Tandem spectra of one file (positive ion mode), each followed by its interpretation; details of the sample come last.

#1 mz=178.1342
41.0395 15 [C3H5+]
42.0349 13 [C2H4N+]
44.0510 100 [C2H6N+]
56.0518 17
65.0402 11
67.0554 27 [C5H7+]
68.0508 14 [C4H6N+]
70.0674 22
79.0525 11
80.0521 28
82.0633 10
93.0570 14
94.0660 12 [C6H8N+ (C4H8N2 lost)]
108.0824 47
109.0771 17 [C6H9N2+ (C4H7N lost)]
120.0810 11 [C8H10N+ (C2H6N2 lost)]
121.0768 19 [C7H9N2+ (C3H7N lost)]
133.0790 11
135.0923 39 [C8H11N2+ (C2H5N lost)]
137.1075 14 [C8H13N2+ (C2H3N lost)]
176.1202 22
178.1352 75 [C10H16N3+ (precursor)]
-> Likely formula C10H15N3 ([M+H]+, ion C10H16N3+). Elutes at 273 s.

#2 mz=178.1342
41.0406 8
42.0351 11 [C2H4N+]
43.0553 9 [C3H7+]
44.0510 100 [C2H6N+]
56.0505 23 [C3H6N+]
58.0668 8
65.0397 7 [C5H5+]
67.0552 28 [C5H7+]
70.0677 12
80.0504 19 [C5H6N+ (C5H10N2 lost)]
81.0720 9
91.0568 14
108.0819 34 [C7H10N+ (C3H6N2 lost)]
109.0773 12 [C6H9N2+ (C4H7N lost)]
121.0760 16 [C7H9N2+ (C3H7N lost)]
133.0766 20 [C8H9N2+ (C2H7N lost)]
134.0932 12
135.0927 49 [C8H11N2+ (C2H5N lost)]
137.1067 10 [C8H13N2+ (C2H3N lost)]
159.0916 10
176.1197 20
178.1350 49 [C10H16N3+ (precursor)]
-> Likely formula C10H15N3 ([M+H]+, ion C10H16N3+). Elutes at 288 s.

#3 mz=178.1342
41.0396 15 [C3H5+]
42.0351 22 [C2H4N+]
44.0509 100 [C2H6N+]
56.0515 35
58.0669 14
67.0554 57 [C5H7+]
70.0647 22 [C4H8N+]
71.0612 22 [C3H7N2+]
80.0505 30 [C5H6N+ (C5H10N2 lost)]
91.0558 24 [C7H7+ (C3H9N3 lost)]
94.0659 15 [C6H8N+ (C4H8N2 lost)]
108.0813 42 [C7H10N+ (C3H6N2 lost)]
109.0761 32 [C6H9N2+ (C4H7N lost)]
118.0652 14 [C8H8N+ (C2H8N2 lost)]
121.0781 19
123.0948 13
134.0893 19
135.0910 47 [C8H11N2+ (C2H5N lost)]
137.1057 14
159.0917 20
176.1188 15
178.1345 89 [C10H16N3+ (precursor)]
-> Likely formula C10H15N3 ([M+H]+, ion C10H16N3+). Elutes at 291 s.

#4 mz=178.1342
44.0507 100 [C2H6N+]
56.0524 29
65.0399 16 [C5H5+]
67.0564 20
68.0492 21 [C4H6N+]
69.0525 11
70.0674 41
79.0566 14
80.0511 23
85.0761 11 [C4H9N2+ (C6H7N lost)]
91.0552 22 [C7H7+ (C3H9N3 lost)]
93.0578 18
94.0676 16
108.0810 48 [C7H10N+ (C3H6N2 lost)]
110.0845 14
121.0779 11
123.0902 13 [C7H11N2+ (C3H5N lost)]
134.0980 12 [C9H12N+ (CH4N2 lost)]
135.0926 45 [C8H11N2+ (C2H5N lost)]
159.0900 17
176.1208 27
178.1336 69 [C10H16N3+ (precursor)]
-> Likely formula C10H15N3 ([M+H]+, ion C10H16N3+). Elutes at 295 s.

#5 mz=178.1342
42.0368 28
44.0505 100 [C2H6N+]
56.0519 30
67.0543 26 [C5H7+]
70.0673 34
91.0517 15
92.0498 15 [C6H6N+ (C4H10N2 lost)]
93.0574 19
95.0612 25 [C5H7N2+ (C5H9N lost)]
97.0752 21 [C5H9N2+ (C5H7N lost)]
106.0636 13 [C7H8N+ (C3H8N2 lost)]
108.0806 38 [C7H10N+ (C3H6N2 lost)]
110.0824 14
116.0491 17
121.0757 37 [C7H9N2+ (C3H7N lost)]
122.0835 20
123.0911 22 [C7H11N2+ (C3H5N lost)]
135.0936 53
137.1066 14 [C8H13N2+ (C2H3N lost)]
161.1061 15 [C10H13N2+ (NH3 lost)]
176.1173 36
178.1358 90 [C10H16N3+ (precursor)]
-> Likely formula C10H15N3 ([M+H]+, ion C10H16N3+). Elutes at 296 s.

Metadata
Organism or sample type: Colostethus imbricolus
Mass spectrometer: 6520 Quadrupole Time-of-Flight LC/MS
Method: 30 min gradient
Material: skin (three frogs pooled)
Dataset: Colostethus imbricolus - SBCN column
